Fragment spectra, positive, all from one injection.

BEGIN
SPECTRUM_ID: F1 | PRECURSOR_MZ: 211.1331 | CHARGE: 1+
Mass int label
55.0547 108 C4H7+
67.0545 148 C5H7+
69.0702 109 C5H9+
79.0545 64 C6H7+
81.0336 95 C5H5O+
81.0700 234 C6H9+
83.0856 191 C6H11+
91.0542 82 C7H7+
93.0698 145 C7H9+
95.0492 79 C6H7O+
95.0855 247 C7H11+
97.0650 68 C6H9O+
97.1014 64 C7H13+
105.0335 557 C7H5O+
105.0701 64 C8H9+
107.0856 132 C8H11+
109.1012 152 C8H13+
111.0807 68 C7H11O+
119.0859 78 C9H11+ loss of C3H8O3
121.1015 68 C9H13+ loss of C3H6O3
133.1014 120 C10H13+ loss of C2H6O3
135.1169 88 C10H15+ loss of C2H4O3
149.0598 999 C9H9O2+ loss of C3H10O
149.1325 92 C11H17+ loss of CH2O3
150.0630 113
175.1481 118
193.1230 65 C12H17O2+ loss of H2O
193.1594 67
END
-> Ion formula C12H19O3+; adduct and structure open. RT 251 s.

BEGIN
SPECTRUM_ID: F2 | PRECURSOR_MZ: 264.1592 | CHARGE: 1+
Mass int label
53.9229 35
59.0494 78 C3H7O+
82.0652 53 C5H8N+
83.0491 60 C5H7O+
93.0699 86 C7H9+
95.0855 75 C7H11+
99.0441 68 C5H7O2+
108.0807 131 C7H10N+
109.0763 52
109.1013 77 C8H13+
119.0858 106 C9H11+
121.1012 60 C9H13+
122.0713 130
123.0805 145 C8H11O+
125.0598 83 C7H9O2+
128.9537 310
134.0967 639 C9H12N+
135.0997 84
137.0964 139 C9H13O+
144.0480 57
146.0966 78 C10H12N+
147.0809 51 C10H11O+
165.0911 407 C10H13O2+ loss of C5H9NO
183.1019 693 C10H15O3+ loss of C5H7N
184.1053 107
246.1486 125 C15H20NO2+ loss of H2O
264.1592 999 C15H22NO3+ (precursor)
END
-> Ion formula C15H22NO3+; adduct and structure open. RT 251 s.

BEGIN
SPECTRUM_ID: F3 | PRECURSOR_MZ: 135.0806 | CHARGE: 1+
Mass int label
79.0544 41 C6H7+ loss of C3H4O
91.0542 170 C7H7+ loss of C2H4O
105.0699 78 C8H9+ loss of CH2O
107.0855 999 C8H11+ loss of CO
108.0888 78
109.0649 60 C7H9O+ loss of C2H2
135.0805 125 C9H11O+ (precursor)
END
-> C9H11O+; most likely C9H10O as [M+H]+. No structure assigned. RT 252 s.
Ranked candidates for C9H10O [M+H]+: 3,4-Dimethylbenzaldehyde, Cc1ccc(C=O)cc1C: 0.15; 2,4-Dimethylbenzaldehyde, Cc1ccc(C=O)c(C)c1: 0.07; 3,5-Dimethylbenzaldehyde, Cc1cc(C)cc(C=O)c1: 0.04; not listed: 0.74

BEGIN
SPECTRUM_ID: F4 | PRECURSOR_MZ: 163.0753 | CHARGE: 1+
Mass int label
55.0546 33
57.0703 49
69.0337 27
72.9372 23
80.9450 42
82.0139 69
89.0596 47
91.8881 35
100.0243 231
105.0335 999 C7H5O+ loss of C3H6O
105.0700 37
106.0369 59
107.0855 45 C8H11+ loss of C2O2
113.9637 61
116.9662 42
118.0350 33
122.0966 38
134.9464 24
139.9823 120
140.0301 88
149.1261 24
156.8378 28
163.0754 263 C10H11O2+ (precursor)
END
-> Ion formula C10H11O2+; adduct and structure open. RT 256 s.

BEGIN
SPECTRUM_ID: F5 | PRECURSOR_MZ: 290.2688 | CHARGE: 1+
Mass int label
56.0499 39 C3H6N+
57.0703 24 C4H9+
58.0655 40 C3H8N+
60.0447 8
68.0496 7
71.0857 17 C5H11+
74.0602 69 C3H8NO+
86.0600 13 C4H8NO+
88.0757 68 C4H10NO+
118.0863 28 C5H12NO2+
122.0813 65 C4H12NO3+
169.0860 7
242.2477 315 C15H32NO+ loss of CH4O2
243.2513 53
272.2583 19 C16H34NO2+ loss of H2O
273.2616 9
290.2688 999 C16H36NO3+ (precursor)
END
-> Ion formula C16H36NO3+; adduct and structure open. Likely class: Organonitrogen compounds. RT 256 s.

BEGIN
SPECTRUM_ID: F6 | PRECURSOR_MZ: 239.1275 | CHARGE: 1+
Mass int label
59.0496 454 C3H7O+
69.0702 85 C5H9+
81.0700 124 C6H9+
83.0857 101 C6H11+
85.0649 58 C5H9O+
89.0597 186 C4H9O2+
95.0855 206 C7H11+
97.0650 77 C6H9O+
97.1012 52 C7H13+
99.0805 59 C6H11O+
100.1121 80
105.0336 999 C7H5O+
106.0370 61
107.0856 123 C8H11+
109.1013 84 C8H13+
121.1013 157 C9H13+
123.0805 430 C8H11O+
123.1170 65 C9H15+
125.0965 94 C8H13O+
133.0861 81 C6H13O3+
133.1013 55 C10H13+
149.0597 91 C9H9O2+ loss of C4H10O2
163.0754 670 C10H11O2+ loss of C3H8O2
163.1118 67 C11H15O+ loss of C2H4O3
164.0793 63
193.1593 61
198.2224 63
223.1694 80
END
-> C13H19O4+; most likely C13H18O4 as [M+H]+. No structure assigned. Likely class: Benzene and substituted derivatives. RT 257 s.

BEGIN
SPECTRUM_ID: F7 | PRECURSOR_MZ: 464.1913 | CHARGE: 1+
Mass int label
89.0597 201 C4H9O2+
91.8878 39
97.0651 29
105.0336 105 C7H5O+
105.8722 20
149.0234 490 C8H5O3+
149.0598 999 C9H9O2+
150.0270 42
150.0632 126
193.0864 236 C11H13O3+
227.1276 38
243.8977 21
337.0241 24
393.0871 23
429.2489 36
449.4747 27
END
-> C23H30NO9+; most likely C23H26O9 as [M+NH4]+. No structure assigned. Likely class: Benzene and substituted derivatives. RT 257 s.
Ranked candidates for C23H26O9 [M+NH4]+: O=C(OCCOCCOC(=O)c1ccccc1C(=O)OCCOCCO)c1ccccc1 (in silico): 0.23; not listed: 0.77

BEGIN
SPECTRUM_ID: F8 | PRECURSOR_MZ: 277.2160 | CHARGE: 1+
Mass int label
57.0703 307 C4H9+
67.0545 420 C5H7+
69.0701 297 C5H9+
80.9479 619
81.0699 828 C6H9+
90.9766 465
93.0699 536 C7H9+
95.0855 821 C7H11+
97.0648 516 C6H9O+
107.0855 227 C8H11+
109.0648 180 C7H9O+
109.1012 535 C8H13+
119.0857 216 C9H11+
121.1013 413 C9H13+
123.0806 178 C8H11O+
123.1169 187 C9H15+
135.1167 303 C10H15+
145.1009 161 C11H13+
147.1169 193 C11H15+
149.0234 183
157.0498 343
159.1167 239 C12H15+
163.1120 167 C11H15O+
164.9298 276
171.1380 999 C10H19O2+
213.1274 227
219.0574 600
277.2163 442 C18H29O2+ (precursor)
END
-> Ion formula C18H29O2+; adduct and structure open. RT 258 s.

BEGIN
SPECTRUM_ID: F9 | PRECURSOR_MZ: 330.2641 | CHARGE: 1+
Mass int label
67.0545 230 C5H7+
69.0701 259 C5H9+
81.0700 406 C6H9+
83.0856 214 C6H11+
93.0699 253 C7H9+
95.0855 442 C7H11+
97.1012 319 C7H13+
99.0440 253 C5H7O2+
99.0804 187 C6H11O+
107.0856 239 C8H11+
109.0648 170 C7H9O+
109.1012 226 C8H13+
113.0598 664 C6H9O2+
119.0856 185 C9H11+
121.1012 378 C9H13+
123.0806 204 C8H11O+
125.0962 523 C8H13O+
133.1013 173 C10H13+
135.1169 233 C10H15+
137.1329 182 C10H17+
143.1066 285 C8H15O2+
149.0598 943 C9H9O2+
149.1326 359 C11H17+
165.0547 531
177.1639 999 C13H21+
189.1121 349 C9H17O4+
277.2160 448 C18H29O2+ loss of 2 H2O + NH3
295.2267 327 C18H31O3+ loss of H2O + NH3
END
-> Ion formula C18H36NO4+; adduct and structure open. RT 262 s.

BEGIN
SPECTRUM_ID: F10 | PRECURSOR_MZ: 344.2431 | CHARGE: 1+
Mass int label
81.0700 160 C6H9+
93.0699 153 C7H9+
95.0854 152 C7H11+
97.0648 82 C6H9O+
107.0855 144 C8H11+
109.1012 78 C8H13+
121.1014 324 C9H13+
125.0964 73 C8H13O+
131.0858 115 C10H11+
133.1014 103 C10H13+
135.1170 271 C10H15+
145.1014 93 C11H13+
147.1170 103 C11H15+
149.0963 80 C10H13O+
161.0961 93 C11H13O+
163.1116 73 C11H15O+
175.1120 85 C12H15O+
193.1225 70
207.1382 86
227.1796 122 C17H23+
245.1904 86 C17H25O+ loss of CH9NO4
255.1744 153 C18H23O+ loss of H11NO4
263.2003 254 C17H27O2+ loss of CH7NO3
273.1847 753 C18H25O2+ loss of H9NO3
274.1880 171
291.1953 999 C18H27O3+ loss of 2 H2O + NH3
292.1985 235
309.2057 423 C18H29O4+ loss of H2O + NH3
END
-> C18H34NO5+; most likely C18H30O5 as [M+NH4]+. No structure assigned. RT 266 s.

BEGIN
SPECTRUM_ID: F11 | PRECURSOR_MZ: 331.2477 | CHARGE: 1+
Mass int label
57.0704 172 C4H9+
67.0545 303 C5H7+
69.0702 304 C5H9+
71.0857 210 C5H11+
81.0700 509 C6H9+
85.1012 453 C6H13+
93.0698 234 C7H9+
95.0855 546 C7H11+
97.1011 235 C7H13+
99.0804 223 C6H11O+
107.0856 255 C8H11+
109.1012 232 C8H13+
113.0961 503 C7H13O+
121.1013 466 C9H13+
123.1169 177 C9H15+
125.0963 308 C8H13O+
139.1121 413 C9H15O+
147.1170 263 C11H15+
149.0597 525 C9H9O2+
155.1067 181
165.1273 242 C11H17O+
185.1175 228
189.1125 238
203.1276 181 C10H19O4+
277.2160 718 C18H29O2+ loss of 3 H2O
279.2318 295
295.2267 999 C18H31O3+ loss of 2 H2O
296.2302 285
END
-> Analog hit: FA 18:1;O2 | [M+H]+ | delta +15.9949 | +O. Ion C18H35O5+, neutral C18H34O5. Treat the relationship as a lead only. RT 266 s.

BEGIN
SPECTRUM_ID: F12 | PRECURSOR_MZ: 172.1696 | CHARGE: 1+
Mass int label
57.0703 75 C4H9+
67.0545 38 C5H7+
69.0701 38 C5H9+
71.0857 40 C5H11+
72.0447 29 C3H6NO+
72.0810 34 C4H10N+
74.0602 81 C3H8NO+ loss of C7H14
83.0855 39 C6H11+ loss of C4H11NO
86.0964 28 C5H12N+ loss of C5H10O
88.0757 250 C4H10NO+ loss of C6H12
89.0710 36
97.0648 20
100.1120 490 C6H14N+ loss of C4H8O
101.1153 39
102.0913 111 C5H12NO+ loss of C5H10
109.1012 53 C8H13+ loss of C2H9NO
111.0805 29
116.1069 40 C6H14NO+ loss of C4H8
122.0193 171
128.1434 123 C8H18N+ loss of C2H4O
130.9666 71
132.0037 118
142.1465 37
148.9770 124
149.9401 33
150.0143 252
156.1019 22
172.1695 999 C10H22NO+ (precursor)
END
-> C10H22NO+; most likely C10H21NO as [M+H]+. No structure assigned. RT 267 s.
Ranked candidates for C10H21NO [M+H]+: N,N-Dimethyloctanamide, CCCCCCCC(=O)N(C)C: 0.08; N-pentylpentanamide, CCCCCNC(=O)CCCC: 0.05; Decanamide, CCCCCCCCCC(N)=O: 0.05; not listed: 0.82

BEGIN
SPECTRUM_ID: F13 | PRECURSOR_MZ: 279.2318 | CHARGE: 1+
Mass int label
57.0703 102 C4H9+
67.0546 641 C5H7+
69.0701 153 C5H9+
80.9480 256
81.0700 870 C6H9+
85.1012 104 C6H13+
91.8894 114
93.0698 220 C7H9+
95.0855 999 C7H11+
96.0889 103
97.1012 88 C7H13+
105.0699 158 C8H9+
107.0854 155 C8H11+
109.1012 382 C8H13+
113.0961 106 C7H13O+
119.0858 130 C9H11+
121.1012 309 C9H13+
123.1171 203 C9H15+
133.1015 170 C10H13+
135.1170 250 C10H15+
137.1328 154 C10H17+
147.1169 131 C11H15+
149.0237 123
159.1168 173
173.1324 135
175.1481 281 C13H19+
219.0568 107
279.2312 383 C18H31O2+ (precursor)
END
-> Ion formula C18H31O2+; adduct and structure open. Possibly an in-source product of F11. RT 269 s.

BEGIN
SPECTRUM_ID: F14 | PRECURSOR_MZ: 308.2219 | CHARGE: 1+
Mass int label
69.0703 87 C5H9+
71.0494 107 C4H7O+
81.0700 88 C6H9+
90.9767 99
93.0697 85 C7H9+
99.0441 97 C5H7O2+
107.0858 75 C8H11+
109.1012 775 C8H13+
110.1047 114
123.0805 166 C8H11O+
125.0965 135 C8H13O+
127.1119 875 C8H15O+
128.1153 92
133.1012 72 C10H13+
134.0966 999 C9H12N+
135.1000 156
147.1170 112 C11H15+
149.1324 128 C11H17+
151.1118 184 C10H15O+
152.1153 79
167.1432 101 C11H19O+
186.1278 84
191.1434 149 C13H19O+
209.1538 465 C13H21O2+ loss of C5H9NO
227.1643 450 C13H23O3+ loss of C5H7N
229.1826 100
272.2008 171 C18H26NO+ loss of 2 H2O
290.2110 83 C18H28NO2+ loss of H2O
END
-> Ion formula C18H30NO3+; adduct and structure open. RT 279 s.

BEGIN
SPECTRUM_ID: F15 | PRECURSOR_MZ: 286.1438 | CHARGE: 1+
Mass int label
55.0548 59
57.0704 58
69.0702 86 C5H9+
83.0856 63
84.0807 117 C5H10N+
86.0964 270 C5H12N+
93.0698 55
95.0854 80
97.0650 86
109.1012 63
112.0757 114 C6H10NO+
113.0597 65
123.1167 76
135.0441 142 C8H7O2+
141.0911 78
152.9562 51
178.0660 63
183.1807 59
201.0549 999 C12H9O3+ loss of C5H11N
202.0583 136
260.1478 62
286.1435 643 C17H20NO3+ (precursor)
END
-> Formula C17H19NO3, ion [M+H]+. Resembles Piperine (O=C(C=CC=Cc1ccc2c(c1)OCO2)N1CCCCC1) but not peak for peak; possibly an isomer. Class: Alkaloids and derivatives. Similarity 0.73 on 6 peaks. RT 279 s.

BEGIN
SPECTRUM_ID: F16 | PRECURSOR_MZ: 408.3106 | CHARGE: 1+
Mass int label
81.0699 35 C6H9+
95.0855 39 C7H11+
107.0855 50 C8H11+
109.1011 49 C8H13+
119.0857 40 C9H11+
133.1012 33 C10H13+
145.1013 309 C11H13+
147.1170 66 C11H15+
149.1325 107 C11H17+
161.1324 52 C12H17+
199.1484 61 C15H19+
201.1639 53 C15H21+
213.1638 55 C16H21+
215.1794 90 C16H23+
227.1793 36
245.1535 47
255.1739 41
309.2574 999 C23H33+ loss of CH9NO4
310.2609 259
319.2418 73
327.2675 38
337.2524 206 C24H33O+ loss of H9NO3
338.2556 67
355.2629 573 C24H35O2+ loss of 2 H2O + NH3
356.2665 175
373.2735 496 C24H37O3+ loss of H2O + NH3
374.2770 140
391.2841 122 C24H39O4+ loss of NH3
END
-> Tentative: 12-Ketolithocholic acid (C24H38O4, [M+NH4]+), C1(C(C)CCC(=O)O)CCC2C3CCC4CC(O)CCC4(C)C3CC(=O)C12C, or a close isomer. (Lipids and lipid-like molecules / Steroids and steroid derivatives). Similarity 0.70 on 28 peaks. RT 281 s.

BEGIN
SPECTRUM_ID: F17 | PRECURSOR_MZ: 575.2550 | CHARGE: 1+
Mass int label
79.0543 25 C6H7+
108.0444 71 C6H6NO+
136.0396 85
238.1029 49 C16H13FN+
249.0943 36
250.1024 732 C17H13FN+
251.1059 122
276.0826 38 C18H11FNO+
276.1181 227 C19H15FN+
277.1219 43
292.1493 363 C20H19FN+
293.1526 88
294.1650 66 C20H21FN+
318.1649 61 C22H21FN+
320.1440 27
362.1548 68
363.1588 24
380.1653 155
381.1679 43
398.1758 24
422.2118 137
423.2156 52
440.2228 999
441.2260 306
442.2294 24
448.1915 26
466.2021 248
467.2050 72
END
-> C33H35FN2O6, [M+H]+: para-Hydroxyatorvastatin or an isomer (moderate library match). CC(C)c1c(C(=O)Nc2ccc(O)cc2)c(-c2ccccc2)c(-c2ccc(F)cc2)n1CCC(O)CC(O)CC(=O)O Alternative with the same formula: ortho-Hydroxyatorvastatin (CC(C)c1c(C(=O)Nc2ccccc2O)c(-c2ccccc2)c(-c2ccc(F)cc2)n1CCC(O)CC(O)CC(=O)O). RT 282 s.

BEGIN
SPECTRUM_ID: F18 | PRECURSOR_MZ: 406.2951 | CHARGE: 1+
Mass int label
95.0855 22
107.0856 23
109.1013 24
119.0855 25
133.1013 25
145.1013 118 C11H13+
147.1169 353 C11H15+
148.1203 47
159.1167 26
161.1325 33
165.1275 43 C11H17O+
197.1327 30
199.1483 45 C15H19+
211.1482 47 C16H19+
213.1638 45 C16H21+
229.1585 25
243.1380 25
307.2417 84 C23H31+ loss of CH9NO4
325.2523 656 C23H33O+ loss of CH7NO3
326.2557 172
335.2365 69 C24H31O+ loss of H9NO3
353.2472 178 C24H33O2+ loss of 2 H2O + NH3
354.2505 47
371.2578 999 C24H35O3+ loss of H2O + NH3
372.2612 301
373.2656 22
389.2682 187 C24H37O4+ loss of NH3
390.2715 60
END
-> Ion formula C24H40NO4+; adduct and structure open. Likely class: Steroids and steroid derivatives. RT 286 s.

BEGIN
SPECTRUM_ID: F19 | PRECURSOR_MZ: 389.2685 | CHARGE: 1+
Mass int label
57.0703 134 C4H9+
71.0857 162 C5H11+
107.0856 52 C8H11+
109.1013 49 C8H13+
119.0856 47 C9H11+
121.1014 43 C9H13+
133.1012 65 C10H13+
145.1013 239 C11H13+
147.1169 491 C11H15+
148.1203 45
149.0234 999 C8H5O3+
159.1168 43 C12H15+
161.1325 68 C12H17+
165.1275 45 C11H17O+
167.0338 114 C8H7O4+
197.1331 44 C15H17+
199.1485 52 C15H19+
213.1639 74 C16H21+
307.2415 115 C23H31+ loss of CH6O4
309.2570 59 C23H33+ loss of CH4O4
325.2524 653 C23H33O+ loss of CH2O2 + H2O
326.2559 162
335.2363 63 C24H31O+ loss of 3 H2O
353.2473 149 C24H33O2+ loss of 2 H2O
354.2510 45
355.2643 62
371.2580 317 C24H35O3+ loss of H2O
372.2609 98
END
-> Ion formula C24H37O4+; adduct and structure open. Likely class: Steroids and steroid derivatives. RT 286 s.

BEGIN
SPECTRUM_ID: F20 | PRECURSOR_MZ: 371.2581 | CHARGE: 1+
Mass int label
81.0700 146 C6H9+
90.9766 472
93.0698 175 C7H9+
95.0854 131 C7H11+
105.0700 105 C8H9+
107.0856 119 C8H11+
109.1015 82 C8H13+
119.0857 193 C9H11+
121.1012 100 C9H13+
123.0805 102 C8H11O+
133.1015 133 C10H13+
145.1013 379 C11H13+
147.1170 999 C11H15+
148.1202 199
161.1323 177 C12H17+
165.1274 111 C11H17O+
171.1170 98 C13H15+
199.1485 194 C15H19+
211.1483 175 C16H19+
213.1641 143 C16H21+
268.2635 91
307.2417 175 C23H31+ loss of CH2O2 + H2O
308.2459 88
325.2523 799 C23H33O+ loss of CH2O2
326.2560 173
353.2473 163 C24H33O2+ loss of H2O
355.2632 365
371.2575 230 C24H35O3+ (precursor)
END
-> Ion formula C24H35O3+; adduct and structure open. RT 287 s.
Ranked candidates for C24H36O4 [M+H-H2O]+: 3,12-Diketocholanic acid, CC(CCC(=O)O)C1CCC2C3CCC4CC(=O)CCC4(C)C3CC(=O)C12C: 0.42; not listed: 0.58

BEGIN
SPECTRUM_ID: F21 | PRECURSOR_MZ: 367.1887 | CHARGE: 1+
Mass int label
57.0704 42 C4H9+
71.0858 23
89.0597 34
90.9766 61
91.8873 26
91.8898 25
121.0625 22
133.0862 22
134.9843 54 C3H4O4P+
152.9949 246 C3H6O5P+
153.8465 23
162.9790 245 C4H4O5P+
168.9133 27
180.9898 999 C4H6O6P+
181.9933 30
199.0005 41 C4H8O7P+
237.0522 88 C8H14O6P+
255.0628 54 C8H16O7P+
END
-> C16H32O7P+; most likely C16H31O7P as [M+H]+. No structure assigned. RT 287 s.
Ranked candidates for C16H31O7P [M+H]+: CCCCOC(=O)CC(C(=O)O)P(=O)(OCCCC)OCCCC (in silico): 0.07; CCCCOC(=O)CC(C(=O)OCCCC)P(=O)(OCC)OCC (in silico): 0.05; not listed: 0.88

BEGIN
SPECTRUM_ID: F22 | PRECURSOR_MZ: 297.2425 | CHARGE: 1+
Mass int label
57.0703 360 C4H9+
67.0545 538 C5H7+
69.0702 316 C5H9+
71.0858 412 C5H11+
79.0544 219 C6H7+
81.0700 859 C6H9+
83.0855 334 C6H11+
85.1014 150 C6H13+
90.9766 151
91.0542 153 C7H7+
93.0699 289 C7H9+
95.0855 999 C7H11+
97.1011 247 C7H13+
99.0804 537 C6H11O+
107.0856 356 C8H11+
109.1012 519 C8H13+
115.0754 522 C6H11O2+
121.1013 296 C9H13+
123.1169 221 C9H15+
135.1170 331 C10H15+
137.1326 145 C10H17+
147.1169 311 C11H15+
149.0599 786
149.0963 166 C10H13O+
163.1115 163 C11H15O+
261.2213 264 C18H29O+ loss of 2 H2O
279.2317 727 C18H31O2+ loss of H2O
280.2348 186
END
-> Ion formula C18H33O3+; adduct and structure open. RT 288 s.
